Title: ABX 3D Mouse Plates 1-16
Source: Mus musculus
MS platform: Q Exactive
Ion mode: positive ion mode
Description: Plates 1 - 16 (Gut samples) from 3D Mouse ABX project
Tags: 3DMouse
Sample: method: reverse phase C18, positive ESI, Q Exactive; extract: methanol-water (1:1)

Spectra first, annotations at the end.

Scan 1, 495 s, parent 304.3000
strong (>30%): 91.0543 [C7H7+] 304.2999 [precursor]
medium (5-30%): 58.0657 [C3H8N+] 81.0702 [C6H9+] 154.0865 212.2374 [C14H30N+ loss of C7H8]
Scan 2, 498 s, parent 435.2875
strong (>30%): 113.0000 [CH6O4P+] 169.0264 [C4H10O5P+]
medium (5-30%): 67.0546 [C5H7+] 81.0701 [C6H9+] 83.0858 [C6H11+] 95.0858 [C7H11+] 97.1015 [C7H13+] 109.1014 [C8H13+] 187.0368 [C4H12O6P+]
weak (<5%): 69.0703 [C5H9+]
Scan 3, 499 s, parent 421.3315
strong (>30%): 123.0443 [C7H7O2+] 389.3063 [C25H41O3+ loss of CH4O]
medium (5-30%): 95.0860 [C7H11+] 155.0112
Scan 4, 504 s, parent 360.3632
strong (>30%): 91.0544 [C7H7+] 268.2997 [C18H38N+ loss of C7H8] 360.3637 [precursor]
medium (5-30%): 58.0656 [C3H8N+]
weak (<5%): 50.0754 99.9124 119.9576 143.0576 313.3170
Scan 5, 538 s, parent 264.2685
strong (>30%): 264.2689 [precursor]
medium (5-30%): 81.0701 [C6H9+] 82.0653 [C5H8N+] 83.0859 [C6H11+] 95.0858 [C7H11+] 245.2264
weak (<5%): 61.9841 67.0543 [C5H7+] 67.0969

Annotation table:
1 (304.3000): Ion formula C21H38N+; adduct and structure open. Likely class: Benzene and substituted derivatives.
2 (435.2875): Likely formula C22H43O6P ([M+H]+, ion C22H44O6P+). Estimated probability 0.98.
Ranked candidates for C22H43O6P [M+H]+: CCCCCCCCC=CCCCCCCC=COCC(O)COP(=O)(O)OC (in silico): 0.15; not listed: 0.85
3 (421.3315): Likely formula C26H44O4 ([M+H]+, ion C26H45O4+).
Ranked candidates for C26H44O4 [M+H]+: COC(=O)CCCCCCCCCCCCCCCCCCc1cc(O)cc(O)c1 (in silico): 0.14; CCCCCCCCCCCCCCCCC(Cc1cc(O)cc(O)c1)C(=O)OC (in silico): 0.04; not listed: 0.82
4 (360.3632): Cetalkonium, CCCCCCCCCCCCCCCC[N+](C)(C)Cc1ccccc1 or a close isomer (C25H46N, [M]+). Likely class: Benzene and substituted derivatives. Estimated probability 0.96.
Ranked candidates for C25H46N [M]+: Cetalkonium, CCCCCCCCCCCCCCCC[N+](C)(C)Cc1ccccc1: 0.96; not listed: 0.04
5 (264.2685): Ion formula C18H34N+; adduct and structure open. Estimated probability 0.99.
Ranked candidates for C18H33N [M+H]+: 5-methyl-4-[(Z)-tridec-5-enyl]-3,4-dihydro-2H-pyrrole, CCCCCCCC=CCCCCC1CCN=C1C: 0.08; octadec-3-enenitrile, CCCCCCCCCCCCCCC=CCC#N: 0.05; not listed: 0.87
